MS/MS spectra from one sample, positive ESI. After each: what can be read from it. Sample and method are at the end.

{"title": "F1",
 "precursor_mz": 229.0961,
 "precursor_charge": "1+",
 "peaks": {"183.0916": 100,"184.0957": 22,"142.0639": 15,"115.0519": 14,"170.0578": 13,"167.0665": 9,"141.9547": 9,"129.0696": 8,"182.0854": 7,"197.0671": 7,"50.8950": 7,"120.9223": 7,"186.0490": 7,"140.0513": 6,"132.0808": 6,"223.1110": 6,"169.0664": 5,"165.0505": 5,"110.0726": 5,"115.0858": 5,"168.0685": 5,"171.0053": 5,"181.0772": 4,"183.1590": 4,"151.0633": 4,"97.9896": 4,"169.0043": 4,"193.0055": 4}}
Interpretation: Likely formula C13H12N2O2 ([M+H]+, ion C13H13N2O2+). Eluted at 3.2 min.
Annotated peaks: 129.0696: C10H9+; 132.0808: C9H10N+ (C4H3NO2 lost); 142.0639: C10H8N+ (C3H5NO2 lost); 183.0916: C12H11N2+ (CH2O2 lost)

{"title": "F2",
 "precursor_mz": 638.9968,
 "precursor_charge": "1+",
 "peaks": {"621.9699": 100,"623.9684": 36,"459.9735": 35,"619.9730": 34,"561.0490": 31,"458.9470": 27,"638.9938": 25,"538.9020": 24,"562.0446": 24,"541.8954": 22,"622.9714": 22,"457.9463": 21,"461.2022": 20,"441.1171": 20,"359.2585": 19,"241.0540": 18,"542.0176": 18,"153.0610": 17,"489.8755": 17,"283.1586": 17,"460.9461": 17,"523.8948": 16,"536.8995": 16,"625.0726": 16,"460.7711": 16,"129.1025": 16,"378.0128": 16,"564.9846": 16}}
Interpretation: Best formula C18H21N2O16PS2 as [M+Na]+; not identified further. Eluted at 5.0 min.
Annotated peaks: 129.1025: C6H13N2O+; 523.8948: C12H8NNaO15PS2+; 536.8995: C13H9NNaO15PS2+•; 538.9020: C12H9N2NaO15PS2+; 561.0490: C18H21NNaO16P+•; 621.9699: C18H18NNaO16PS2+ (NH3 lost); 623.9684: C17H18N2NaO16PS2+•; 638.9938: C18H21N2NaO16PS2+ (precursor)

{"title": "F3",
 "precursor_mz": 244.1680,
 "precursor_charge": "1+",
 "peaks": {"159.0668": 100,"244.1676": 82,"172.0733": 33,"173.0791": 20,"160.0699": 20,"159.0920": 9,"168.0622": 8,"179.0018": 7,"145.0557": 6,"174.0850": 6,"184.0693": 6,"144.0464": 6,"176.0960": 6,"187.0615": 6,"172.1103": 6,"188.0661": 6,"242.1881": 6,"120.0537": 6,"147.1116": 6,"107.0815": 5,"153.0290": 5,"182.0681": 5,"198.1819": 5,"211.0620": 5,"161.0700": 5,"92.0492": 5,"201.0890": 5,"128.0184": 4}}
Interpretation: Likely formula C16H21NO ([M+H]+, ion C16H22NO+). Likely class: Quinolines and derivatives. Eluted at 5.3 min.
Annotated peaks: 92.0492: C6H6N+; 159.0668: C10H9NO+•; 172.1103: C12H14N+ (C4H8O lost); 244.1676: C16H22NO+ (precursor)
Chance of each structure for C16H21NO [M+H]+: HHQ, CCCCCCCc1cc(=O)c2ccccc2[nH]1 (0.30); 2-(5-methylhexyl)-1H-quinolin-4-one, CC(C)CCCCc1cc(=O)c2ccccc2[nH]1 (0.25); something else (0.45)

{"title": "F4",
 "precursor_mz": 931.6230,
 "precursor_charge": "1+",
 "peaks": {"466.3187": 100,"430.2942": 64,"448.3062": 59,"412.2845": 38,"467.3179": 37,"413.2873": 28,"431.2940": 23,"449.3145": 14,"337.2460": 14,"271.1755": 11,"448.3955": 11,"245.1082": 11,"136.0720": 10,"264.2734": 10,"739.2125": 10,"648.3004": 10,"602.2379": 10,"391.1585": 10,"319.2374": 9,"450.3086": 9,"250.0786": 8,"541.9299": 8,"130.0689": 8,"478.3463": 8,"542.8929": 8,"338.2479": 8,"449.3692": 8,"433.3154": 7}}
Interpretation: Composition C52H87N2O12+; not identified further. Likely class: Steroids and steroid derivatives. Eluted at 5.4 min.
Annotated peaks: 319.2374: C19H31N2O2+; 337.2460: C19H33N2O3+; 338.2479: C23H32NO+; 391.1585: C17H27O10+; 412.2845: C26H38NO3+; 413.2873: C23H41O6+; 430.2942: C26H40NO4+; 431.2940: C30H39O2+; 433.3154: C23H45O7+; 448.3955: C25H54NO5+; 449.3145: C29H41N2O2+; 467.3179: C23H47O9+; 478.3463: C35H44N+; 648.3004: C33H46NO12+

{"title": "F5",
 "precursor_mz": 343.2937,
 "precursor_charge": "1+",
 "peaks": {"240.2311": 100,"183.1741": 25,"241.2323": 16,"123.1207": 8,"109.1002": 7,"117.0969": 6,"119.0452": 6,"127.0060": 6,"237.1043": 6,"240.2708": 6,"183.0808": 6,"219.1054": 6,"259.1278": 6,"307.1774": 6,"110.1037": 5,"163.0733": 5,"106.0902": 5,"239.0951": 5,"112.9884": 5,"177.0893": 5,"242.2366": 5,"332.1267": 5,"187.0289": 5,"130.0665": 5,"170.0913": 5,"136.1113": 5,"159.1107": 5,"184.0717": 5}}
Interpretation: Composition C19H39N2O3+; not identified further. Likely class: Carboxylic acids and derivatives. Eluted at 5.7 min.
Annotated peaks: 109.1002: C8H13+; 119.0452: C3H7N2O3+; 136.1113: C9H14N+; 177.0893: C11H13O2+; 183.1741: C12H23O+; 240.2311: C15H30NO+

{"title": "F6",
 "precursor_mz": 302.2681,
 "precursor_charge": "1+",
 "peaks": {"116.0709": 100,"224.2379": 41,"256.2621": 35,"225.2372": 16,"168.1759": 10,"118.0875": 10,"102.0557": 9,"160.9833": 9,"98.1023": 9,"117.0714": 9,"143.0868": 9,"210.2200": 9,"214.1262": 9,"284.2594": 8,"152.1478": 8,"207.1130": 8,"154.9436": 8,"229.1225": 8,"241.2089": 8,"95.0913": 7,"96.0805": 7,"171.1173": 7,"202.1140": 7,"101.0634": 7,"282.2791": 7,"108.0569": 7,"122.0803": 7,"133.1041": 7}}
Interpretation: Composition C17H36NO3+; not identified further. Eluted at 6.3 min.
Annotated peaks: 96.0805: C6H10N+; 116.0709: C5H10NO2+; 122.0803: C4H12NO3+; 210.2200: C14H28N+ (C3H8O3 lost); 224.2379: C15H30N+ (C2H6O3 lost); 256.2621: C16H34NO+ (CH2O2 lost)

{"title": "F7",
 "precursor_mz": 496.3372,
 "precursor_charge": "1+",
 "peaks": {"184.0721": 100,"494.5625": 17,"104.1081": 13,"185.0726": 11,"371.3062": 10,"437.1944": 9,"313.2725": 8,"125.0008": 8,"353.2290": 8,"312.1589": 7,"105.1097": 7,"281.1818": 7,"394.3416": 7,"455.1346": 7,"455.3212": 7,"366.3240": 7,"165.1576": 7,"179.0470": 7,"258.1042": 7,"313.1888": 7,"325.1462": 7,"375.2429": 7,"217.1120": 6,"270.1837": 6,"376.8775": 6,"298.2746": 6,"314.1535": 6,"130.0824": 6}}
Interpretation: Composition C24H51NO7P+; not identified further. Likely class: Glycerophospholipids. Eluted at 6.3 min.
Annotated peaks: 179.0470: C6H12O4P+; 184.0721: C5H15NO4P+; 298.2746: C18H36NO2+; 313.2725: C19H37O3+; 394.3416: C21H49NO3P+

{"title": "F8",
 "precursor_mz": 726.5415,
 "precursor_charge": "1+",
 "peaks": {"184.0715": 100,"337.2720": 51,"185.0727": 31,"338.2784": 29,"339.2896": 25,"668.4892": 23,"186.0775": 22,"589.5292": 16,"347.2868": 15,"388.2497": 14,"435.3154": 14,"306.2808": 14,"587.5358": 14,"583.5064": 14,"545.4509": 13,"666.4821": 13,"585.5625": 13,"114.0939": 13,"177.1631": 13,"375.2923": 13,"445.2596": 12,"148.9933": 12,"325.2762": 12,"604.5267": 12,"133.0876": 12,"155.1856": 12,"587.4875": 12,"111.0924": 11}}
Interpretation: The ion is best explained as C41H77NO7P+. Eluted at 8.7 min.
Annotated peaks: 177.1631: C13H21+; 184.0715: C5H15NO4P+; 325.2762: C23H35N+•; 337.2720: C21H37O3+; 338.2784: C17H41NO3P+; 339.2896: C21H39O3+; 375.2923: C27H37N+•; 445.2596: C22H40NO6P+•; 545.4509: C35H61O4+; 583.5064: C39H67O3+; 585.5625: C40H73O2+; 587.5358: C39H71O3+; 589.5292: C35H74O4P+; 604.5267: C38H70NO4+; 666.4821: C38H69NO6P+ (C3H8O lost)

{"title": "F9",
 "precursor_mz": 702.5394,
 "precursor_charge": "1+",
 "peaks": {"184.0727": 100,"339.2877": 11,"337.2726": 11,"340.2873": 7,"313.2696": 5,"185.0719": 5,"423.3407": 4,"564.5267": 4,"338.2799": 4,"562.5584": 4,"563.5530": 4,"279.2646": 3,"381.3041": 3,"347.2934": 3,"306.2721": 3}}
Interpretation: Composition C39H77NO7P+; not identified further. Likely class: Glycerophospholipids. Eluted at 8.8 min.
Annotated peaks: 184.0727: C5H15NO4P+; 337.2726: C21H37O3+; 339.2877: C21H39O3+

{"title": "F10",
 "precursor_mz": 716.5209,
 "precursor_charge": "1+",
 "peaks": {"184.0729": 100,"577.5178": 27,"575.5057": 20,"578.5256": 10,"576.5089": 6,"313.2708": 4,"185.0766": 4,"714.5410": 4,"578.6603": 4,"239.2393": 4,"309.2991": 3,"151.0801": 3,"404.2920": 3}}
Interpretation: Composition C39H75NO8P+; not identified further. Likely class: Glycerophospholipids. Eluted at 9.6 min.
Annotated peaks: 184.0729: C5H15NO4P+; 313.2708: C19H37O3+; 577.5178: C37H69O4+

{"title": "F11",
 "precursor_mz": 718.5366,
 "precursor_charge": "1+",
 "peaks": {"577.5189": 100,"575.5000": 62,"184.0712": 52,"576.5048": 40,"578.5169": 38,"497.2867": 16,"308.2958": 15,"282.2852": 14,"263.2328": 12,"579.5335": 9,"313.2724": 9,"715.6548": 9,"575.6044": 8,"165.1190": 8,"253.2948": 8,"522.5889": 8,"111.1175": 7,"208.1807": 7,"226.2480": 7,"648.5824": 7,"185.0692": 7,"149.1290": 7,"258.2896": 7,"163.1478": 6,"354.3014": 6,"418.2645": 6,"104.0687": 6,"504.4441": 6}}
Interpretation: Composition C39H77NO8P+; not identified further. Likely class: Glycerophospholipids. Eluted at 11.0 min.
Annotated peaks: 111.1175: C8H15+; 163.1478: C12H19+; 184.0712: C9H12O4+•; 308.2958: C20H38NO+; 313.2724: C19H37O3+; 354.3014: C21H40NO3+; 575.5000: C37H67O4+; 577.5189: C37H69O4+; 579.5335: C37H71O4+

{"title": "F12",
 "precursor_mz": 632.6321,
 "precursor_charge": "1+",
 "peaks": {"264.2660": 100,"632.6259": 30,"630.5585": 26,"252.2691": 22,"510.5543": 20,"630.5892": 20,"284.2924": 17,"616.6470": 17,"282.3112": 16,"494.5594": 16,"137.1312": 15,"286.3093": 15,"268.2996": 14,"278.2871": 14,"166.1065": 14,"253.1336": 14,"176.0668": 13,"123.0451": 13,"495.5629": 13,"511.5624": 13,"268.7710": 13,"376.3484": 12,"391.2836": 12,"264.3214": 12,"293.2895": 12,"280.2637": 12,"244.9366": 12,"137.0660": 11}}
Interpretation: [M+H-H2O]+ of Cer 18:1;O2/24:0, C42H83NO3 (rule-based lipid annotation). Eluted at 12.7 min.
Annotated peaks: 137.1312: C10H17+; 252.2691: C17H34N+; 264.2660: C18H34N+; 268.2996: C18H38N+; 280.2637: C18H34NO+; 284.2924: C18H38NO+; 286.3093: C18H40NO+; 632.6259: C42H82NO2+ (precursor)

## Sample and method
Organism or sample type: Homo sapiens
Mass spectrometer: maXis
Clinical group: cystic fibrosis
Material: cystic fibrosis sputum
Treatment: culture in medium at set pH
Dose: pH 8.5
Dataset: WinCF pH Experiment Dec 2015
MassIVE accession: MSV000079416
